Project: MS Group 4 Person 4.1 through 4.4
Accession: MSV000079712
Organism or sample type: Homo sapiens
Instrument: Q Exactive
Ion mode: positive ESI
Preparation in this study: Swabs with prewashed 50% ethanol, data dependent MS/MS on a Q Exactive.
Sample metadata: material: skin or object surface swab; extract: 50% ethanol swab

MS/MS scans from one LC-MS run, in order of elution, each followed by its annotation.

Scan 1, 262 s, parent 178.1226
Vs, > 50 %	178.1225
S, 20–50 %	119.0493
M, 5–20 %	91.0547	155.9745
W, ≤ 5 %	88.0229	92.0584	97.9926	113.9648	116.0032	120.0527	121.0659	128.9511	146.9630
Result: Composition C11H16NO+; not identified further.
Assigned peaks: 178.1225: C11H16NO+ (precursor); 119.0493: C8H7O+ (C3H9N lost); 91.0547: C7H7+ (C4H9NO lost)

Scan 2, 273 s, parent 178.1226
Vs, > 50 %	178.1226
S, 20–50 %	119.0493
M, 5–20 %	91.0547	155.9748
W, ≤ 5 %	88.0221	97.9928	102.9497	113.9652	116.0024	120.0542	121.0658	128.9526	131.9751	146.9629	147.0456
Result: Composition C11H16NO+; not identified further.
Assigned peaks: 178.1226: C11H16NO+ (precursor); 121.0658: C8H9O+ (C3H7N lost); 119.0493: C8H7O+ (C3H9N lost); 91.0547: C7H7+ (C4H9NO lost)

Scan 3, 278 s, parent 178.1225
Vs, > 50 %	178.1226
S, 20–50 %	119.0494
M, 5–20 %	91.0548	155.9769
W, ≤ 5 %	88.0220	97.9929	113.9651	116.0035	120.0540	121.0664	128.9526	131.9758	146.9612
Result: Composition C11H16NO+; not identified further.
Assigned peaks: 178.1226: C11H16NO+ (precursor); 119.0494: C8H7O+ (C3H9N lost); 91.0548: C7H7+ (C4H9NO lost)

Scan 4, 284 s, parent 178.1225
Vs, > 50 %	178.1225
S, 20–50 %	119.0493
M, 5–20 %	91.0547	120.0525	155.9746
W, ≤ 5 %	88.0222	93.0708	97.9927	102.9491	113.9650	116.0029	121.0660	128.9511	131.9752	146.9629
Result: Composition C11H16NO+; not identified further.
Assigned peaks: 178.1225: C11H16NO+ (precursor); 119.0493: C8H7O+ (C3H9N lost); 91.0547: C7H7+ (C4H9NO lost)

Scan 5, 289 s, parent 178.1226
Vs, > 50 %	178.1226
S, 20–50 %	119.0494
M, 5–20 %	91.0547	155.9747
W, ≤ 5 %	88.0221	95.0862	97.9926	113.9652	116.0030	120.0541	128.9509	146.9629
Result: Composition C11H16NO+; not identified further.
Assigned peaks: 178.1226: C11H16NO+ (precursor); 119.0494: C8H7O+ (C3H9N lost); 91.0547: C7H7+ (C4H9NO lost)

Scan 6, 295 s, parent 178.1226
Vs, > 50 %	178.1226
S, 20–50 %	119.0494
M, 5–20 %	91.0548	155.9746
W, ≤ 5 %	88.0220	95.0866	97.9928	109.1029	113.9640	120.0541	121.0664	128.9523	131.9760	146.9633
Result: Composition C11H16NO+; not identified further.
Assigned peaks: 178.1226: C11H16NO+ (precursor); 119.0494: C8H7O+ (C3H9N lost); 91.0548: C7H7+ (C4H9NO lost)

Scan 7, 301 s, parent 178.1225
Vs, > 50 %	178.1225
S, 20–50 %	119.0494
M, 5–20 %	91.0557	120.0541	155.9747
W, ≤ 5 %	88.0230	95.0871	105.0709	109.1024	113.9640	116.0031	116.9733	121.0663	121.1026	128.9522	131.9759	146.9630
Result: Composition C11H16NO+; not identified further.
Assigned peaks: 178.1225: C11H16NO+ (precursor); 119.0494: C8H7O+ (C3H9N lost)

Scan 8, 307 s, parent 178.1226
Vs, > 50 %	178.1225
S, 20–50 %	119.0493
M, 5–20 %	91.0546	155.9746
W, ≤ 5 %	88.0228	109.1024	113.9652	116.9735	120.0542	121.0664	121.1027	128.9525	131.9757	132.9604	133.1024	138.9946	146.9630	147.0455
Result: Composition C11H16NO+; not identified further.
Assigned peaks: 178.1225: C11H16NO+ (precursor); 119.0493: C8H7O+ (C3H9N lost); 91.0546: C7H7+ (C4H9NO lost)

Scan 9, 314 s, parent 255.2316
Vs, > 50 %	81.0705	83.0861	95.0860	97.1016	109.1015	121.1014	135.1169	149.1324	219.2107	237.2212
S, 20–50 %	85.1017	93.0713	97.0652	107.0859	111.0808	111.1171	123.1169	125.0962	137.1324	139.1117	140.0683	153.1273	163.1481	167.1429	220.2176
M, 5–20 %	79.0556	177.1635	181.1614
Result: Composition C16H31O2+; not identified further. Likely class: Fatty Acyls.
Assigned peaks: 237.2212: C16H29O+ (H2O lost); 219.2107: C16H27+ (2 H2O lost); 177.1635: C13H21+ (C3H10O2 lost); 167.1429: C11H19O+ (C5H12O lost); 153.1273: C10H17O+; 139.1117: C9H15O+; 137.1324: C10H17+; 135.1169: C10H15+; 125.0962: C8H13O+; 123.1169: C9H15+; 121.1014: C9H13+; 111.1171: C8H15+; 111.0808: C7H11O+; 109.1015: C8H13+; 107.0859: C8H11+; 97.1016: C7H13+; 97.0652: C6H9O+; 95.0860: C7H11+; 85.1017: C6H13+; 83.0861: C6H11+; 81.0705: C6H9+

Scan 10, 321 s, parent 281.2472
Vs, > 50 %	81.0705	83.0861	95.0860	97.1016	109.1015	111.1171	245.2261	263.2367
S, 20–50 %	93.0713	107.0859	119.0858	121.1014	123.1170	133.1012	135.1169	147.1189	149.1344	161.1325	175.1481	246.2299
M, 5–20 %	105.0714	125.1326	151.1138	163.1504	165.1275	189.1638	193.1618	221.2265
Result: Composition C18H33O2+; not identified further. Likely class: Fatty Acyls.
Assigned peaks: 263.2367: C18H31O+ (H2O lost); 245.2261: C18H29+ (2 H2O lost); 221.2265: C16H29+ (C2H4O2 lost); 165.1275: C11H17O+; 135.1169: C10H15+; 133.1012: C10H13+; 125.1326: C9H17+; 123.1170: C9H15+; 121.1014: C9H13+; 119.0858: C9H11+; 111.1171: C8H15+; 109.1015: C8H13+; 107.0859: C8H11+; 97.1016: C7H13+; 95.0860: C7H11+; 83.0861: C6H11+; 81.0705: C6H9+

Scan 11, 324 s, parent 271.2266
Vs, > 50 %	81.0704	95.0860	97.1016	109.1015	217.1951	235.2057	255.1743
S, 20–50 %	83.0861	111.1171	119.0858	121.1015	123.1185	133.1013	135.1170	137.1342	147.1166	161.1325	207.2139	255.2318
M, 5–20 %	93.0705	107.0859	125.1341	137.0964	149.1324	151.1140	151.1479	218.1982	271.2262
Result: C16H31O3+; most likely C16H30O3 as [M+H]+. No structure assigned.
Assigned peaks: 271.2262: C16H31O3+ (precursor); 235.2057: C16H27O+ (2 H2O lost); 217.1951: C16H25+ (3 H2O lost); 151.1479: C11H19+; 149.1324: C11H17+; 147.1166: C11H15+; 137.0964: C9H13O+; 135.1170: C10H15+; 133.1013: C10H13+; 121.1015: C9H13+; 119.0858: C9H11+; 111.1171: C8H15+; 109.1015: C8H13+; 107.0859: C8H11+; 97.1016: C7H13+; 95.0860: C7H11+; 93.0705: C7H9+; 83.0861: C6H11+; 81.0704: C6H9+

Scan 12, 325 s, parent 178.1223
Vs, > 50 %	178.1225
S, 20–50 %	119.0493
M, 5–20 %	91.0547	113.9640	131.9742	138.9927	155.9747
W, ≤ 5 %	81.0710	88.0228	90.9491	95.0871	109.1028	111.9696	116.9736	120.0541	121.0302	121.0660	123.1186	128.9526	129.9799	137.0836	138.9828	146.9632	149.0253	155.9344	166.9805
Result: Composition C11H16NO+; not identified further.
Assigned peaks: 178.1225: C11H16NO+ (precursor); 119.0493: C8H7O+ (C3H9N lost); 91.0547: C7H7+ (C4H9NO lost)

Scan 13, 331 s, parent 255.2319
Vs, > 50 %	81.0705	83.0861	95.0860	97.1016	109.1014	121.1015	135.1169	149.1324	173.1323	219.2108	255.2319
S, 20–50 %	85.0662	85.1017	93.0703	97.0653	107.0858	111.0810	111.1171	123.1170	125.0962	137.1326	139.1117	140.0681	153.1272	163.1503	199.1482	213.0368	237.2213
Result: Composition C16H31O2+; not identified further. Likely class: Fatty Acyls.
Assigned peaks: 255.2319: C16H31O2+ (precursor); 237.2213: C16H29O+ (H2O lost); 219.2108: C16H27+ (2 H2O lost); 153.1272: C10H17O+; 139.1117: C9H15O+; 137.1326: C10H17+; 135.1169: C10H15+; 125.0962: C8H13O+; 123.1170: C9H15+; 121.1015: C9H13+; 111.1171: C8H15+; 111.0810: C7H11O+; 109.1014: C8H13+; 107.0858: C8H11+; 97.1016: C7H13+; 97.0653: C6H9O+; 95.0860: C7H11+; 93.0703: C7H9+; 85.1017: C6H13+; 83.0861: C6H11+; 81.0705: C6H9+

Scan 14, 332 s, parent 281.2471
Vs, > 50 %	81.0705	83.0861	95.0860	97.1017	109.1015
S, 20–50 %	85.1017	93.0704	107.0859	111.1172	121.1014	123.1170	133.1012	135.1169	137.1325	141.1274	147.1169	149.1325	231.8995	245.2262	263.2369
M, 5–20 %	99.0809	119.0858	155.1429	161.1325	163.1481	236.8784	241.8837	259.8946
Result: Composition C18H33O2+; not identified further. Likely class: Fatty Acyls.
Assigned peaks: 263.2369: C18H31O+ (H2O lost); 245.2262: C18H29+ (2 H2O lost); 163.1481: C12H19+; 155.1429: C10H19O+; 149.1325: C11H17+; 147.1169: C11H15+; 141.1274: C9H17O+; 137.1325: C10H17+; 135.1169: C10H15+; 133.1012: C10H13+; 123.1170: C9H15+; 121.1014: C9H13+; 119.0858: C9H11+; 111.1172: C8H15+; 109.1015: C8H13+; 107.0859: C8H11+; 99.0809: C6H11O+; 97.1017: C7H13+; 95.0860: C7H11+; 93.0704: C7H9+; 85.1017: C6H13+; 83.0861: C6H11+; 81.0705: C6H9+

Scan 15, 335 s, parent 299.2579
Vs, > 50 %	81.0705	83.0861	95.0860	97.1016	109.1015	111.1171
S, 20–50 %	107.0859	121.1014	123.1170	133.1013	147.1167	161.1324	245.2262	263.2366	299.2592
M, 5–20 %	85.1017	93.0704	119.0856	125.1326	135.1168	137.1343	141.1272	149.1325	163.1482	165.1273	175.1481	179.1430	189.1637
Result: Composition C18H35O3+; not identified further.
Assigned peaks: 299.2592: C18H35O3+ (precursor); 263.2366: C18H31O+ (2 H2O lost); 245.2262: C18H29+ (3 H2O lost); 163.1482: C12H19+; 161.1324: C12H17+; 149.1325: C11H17+; 147.1167: C11H15+; 141.1272: C9H17O+; 135.1168: C10H15+; 133.1013: C10H13+; 125.1326: C9H17+; 123.1170: C9H15+; 121.1014: C9H13+; 119.0856: C9H11+; 111.1171: C8H15+; 109.1015: C8H13+; 107.0859: C8H11+; 97.1016: C7H13+; 95.0860: C7H11+; 93.0704: C7H9+; 85.1017: C6H13+; 83.0861: C6H11+; 81.0705: C6H9+

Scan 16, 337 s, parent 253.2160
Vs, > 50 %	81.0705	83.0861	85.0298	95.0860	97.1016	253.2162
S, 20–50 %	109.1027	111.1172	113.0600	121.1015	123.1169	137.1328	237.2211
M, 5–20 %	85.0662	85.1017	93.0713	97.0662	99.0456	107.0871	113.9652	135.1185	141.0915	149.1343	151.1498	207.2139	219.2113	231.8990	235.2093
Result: Composition C16H29O2+; not identified further.
Assigned peaks: 253.2162: C16H29O2+ (precursor); 141.0915: C8H13O2+; 137.1328: C10H17+; 123.1169: C9H15+; 121.1015: C9H13+; 113.0600: C6H9O2+; 111.1172: C8H15+; 97.1016: C7H13+; 95.0860: C7H11+; 85.1017: C6H13+; 83.0861: C6H11+; 81.0705: C6H9+

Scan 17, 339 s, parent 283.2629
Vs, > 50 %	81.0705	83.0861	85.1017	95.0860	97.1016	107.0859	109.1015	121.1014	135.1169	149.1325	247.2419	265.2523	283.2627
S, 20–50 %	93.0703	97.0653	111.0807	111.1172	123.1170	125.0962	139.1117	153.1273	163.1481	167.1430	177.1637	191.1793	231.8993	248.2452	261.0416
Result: Composition C18H35O2+; not identified further. Likely class: Fatty Acyls.
Assigned peaks: 283.2627: C18H35O2+ (precursor); 265.2523: C18H33O+ (H2O lost); 247.2419: C18H31+ (2 H2O lost); 167.1430: C11H19O+; 153.1273: C10H17O+; 149.1325: C11H17+; 139.1117: C9H15O+; 135.1169: C10H15+; 125.0962: C8H13O+; 123.1170: C9H15+; 121.1014: C9H13+; 111.1172: C8H15+; 111.0807: C7H11O+; 109.1015: C8H13+; 107.0859: C8H11+; 97.1016: C7H13+; 97.0653: C6H9O+; 95.0860: C7H11+; 93.0703: C7H9+; 85.1017: C6H13+; 83.0861: C6H11+; 81.0705: C6H9+

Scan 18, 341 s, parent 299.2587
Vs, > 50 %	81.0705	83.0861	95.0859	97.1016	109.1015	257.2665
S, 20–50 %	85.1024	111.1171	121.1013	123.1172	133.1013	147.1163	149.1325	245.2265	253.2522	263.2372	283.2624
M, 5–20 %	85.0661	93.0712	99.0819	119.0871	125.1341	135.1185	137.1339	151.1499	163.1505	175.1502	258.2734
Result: Composition C18H35O3+; not identified further.
Assigned peaks: 263.2372: C18H31O+ (2 H2O lost); 253.2522: C17H33O+ (CH2O2 lost); 245.2265: C18H29+ (3 H2O lost); 149.1325: C11H17+; 147.1163: C11H15+; 133.1013: C10H13+; 123.1172: C9H15+; 121.1013: C9H13+; 111.1171: C8H15+; 109.1015: C8H13+; 97.1016: C7H13+; 95.0859: C7H11+; 83.0861: C6H11+; 81.0705: C6H9+

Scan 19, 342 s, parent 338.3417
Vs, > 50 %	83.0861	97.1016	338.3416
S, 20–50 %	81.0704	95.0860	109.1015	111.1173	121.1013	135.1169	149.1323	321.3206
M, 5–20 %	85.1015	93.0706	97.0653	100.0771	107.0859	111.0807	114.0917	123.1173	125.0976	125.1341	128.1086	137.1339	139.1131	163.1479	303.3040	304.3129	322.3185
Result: Composition C22H44NO+; not identified further. Likely class: Fatty Acyls.
Assigned peaks: 338.3416: C22H44NO+ (precursor); 303.3040: C22H39+ (H2O + NH3 lost); 163.1479: C12H19+; 149.1323: C11H17+; 135.1169: C10H15+; 123.1173: C9H15+; 121.1013: C9H13+; 114.0917: C6H12NO+; 111.1173: C8H15+; 111.0807: C7H11O+; 109.1015: C8H13+; 107.0859: C8H11+; 97.1016: C7H13+; 97.0653: C6H9O+; 95.0860: C7H11+; 93.0706: C7H9+; 85.1015: C6H13+; 83.0861: C6H11+; 81.0704: C6H9+

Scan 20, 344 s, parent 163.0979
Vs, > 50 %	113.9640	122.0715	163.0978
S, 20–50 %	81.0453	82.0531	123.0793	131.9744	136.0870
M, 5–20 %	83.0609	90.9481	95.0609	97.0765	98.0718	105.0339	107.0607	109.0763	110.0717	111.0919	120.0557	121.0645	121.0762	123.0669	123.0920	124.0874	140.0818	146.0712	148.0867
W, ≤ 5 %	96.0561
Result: Composition C8H11N4+; not identified further.
Assigned peaks: 163.0978: C8H11N4+ (precursor); 146.0712: C8H8N3+ (NH3 lost); 136.0870: C7H10N3+ (HCN lost); 124.0874: C6H10N3+ (C2HN lost); 123.0920: C7H11N2+ (CN2 lost); 123.0793: C6H9N3+•; 123.0669: C5H7N4+ (C3H4 lost); 122.0715: C6H8N3+ (C2H3N lost); 121.0762: C7H9N2+ (CH2N2 lost); 120.0557: C6H6N3+ (C2H5N lost); 110.0717: C5H8N3+ (C3H3N lost); 109.0763: C6H9N2+ (C2H2N2 lost); 107.0607: C6H7N2+ (C2H4N2 lost); 98.0718: C4H8N3+ (C4H3N lost); 97.0765: C5H9N2+ (C3H2N2 lost); 96.0561: C4H6N3+ (C4H5N lost); 95.0609: C5H7N2+ (C3H4N2 lost); 83.0609: C4H7N2+ (C4H4N2 lost); 81.0453: C4H5N2+ (C4H6N2 lost)

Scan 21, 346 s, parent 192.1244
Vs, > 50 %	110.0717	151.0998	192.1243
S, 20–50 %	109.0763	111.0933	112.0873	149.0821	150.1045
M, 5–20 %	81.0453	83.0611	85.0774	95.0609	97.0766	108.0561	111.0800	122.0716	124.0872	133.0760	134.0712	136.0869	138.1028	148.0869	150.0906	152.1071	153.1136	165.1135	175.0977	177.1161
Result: Composition C9H14N5+; not identified further.
Assigned peaks: 192.1243: C9H14N5+ (precursor); 175.0977: C9H11N4+ (NH3 lost); 165.1135: C8H13N4+ (HCN lost); 153.1136: C7H13N4+ (C2HN lost); 150.0906: C7H10N4+•; 149.0821: C7H9N4+ (C2H5N lost); 148.0869: C8H10N3+ (CH4N2 lost); 138.1028: C7H12N3+ (C2H2N2 lost); 136.0869: C7H10N3+ (C2H4N2 lost); 134.0712: C7H8N3+ (C2H6N2 lost); 133.0760: C8H9N2+ (CH5N3 lost); 124.0872: C6H10N3+ (C3H4N2 lost); 122.0716: C6H8N3+ (C3H6N2 lost); 112.0873: C5H10N3+ (C4H4N2 lost); 110.0717: C5H8N3+ (C4H6N2 lost); 109.0763: C6H9N2+ (C3H5N3 lost); 108.0561: C5H6N3+ (C4H8N2 lost); 97.0766: C5H9N2+ (C4H5N3 lost); 95.0609: C5H7N2+ (C4H7N3 lost); 83.0611: C4H7N2+; 81.0453: C4H5N2+

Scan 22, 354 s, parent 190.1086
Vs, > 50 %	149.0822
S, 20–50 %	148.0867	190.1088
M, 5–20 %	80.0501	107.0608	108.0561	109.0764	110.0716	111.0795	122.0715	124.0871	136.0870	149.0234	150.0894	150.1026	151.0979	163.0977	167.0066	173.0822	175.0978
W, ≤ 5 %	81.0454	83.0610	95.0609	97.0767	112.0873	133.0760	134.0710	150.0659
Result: Composition C9H12N5+; not identified further.
Assigned peaks: 190.1088: C9H12N5+ (precursor); 173.0822: C9H9N4+ (NH3 lost); 163.0977: C8H11N4+ (HCN lost); 151.0979: C7H11N4+ (C2HN lost); 150.1026: C8H12N3+ (CN2 lost); 150.0894: C7H10N4+•; 149.0822: C7H9N4+ (C2H3N lost); 148.0867: C8H10N3+ (CH2N2 lost); 136.0870: C7H10N3+ (C2H2N2 lost); 134.0710: C7H8N3+ (C2H4N2 lost); 124.0871: C6H10N3+ (C3H2N2 lost); 122.0715: C6H8N3+ (C3H4N2 lost); 112.0873: C5H10N3+ (C4H2N2 lost); 110.0716: C5H8N3+ (C4H4N2 lost); 109.0764: C6H9N2+ (C3H3N3 lost); 108.0561: C5H6N3+ (C4H6N2 lost); 107.0608: C6H7N2+ (C3H5N3 lost); 95.0609: C5H7N2+ (C4H5N3 lost); 83.0610: C4H7N2+; 81.0454: C4H5N2+; 80.0501: C5H6N+
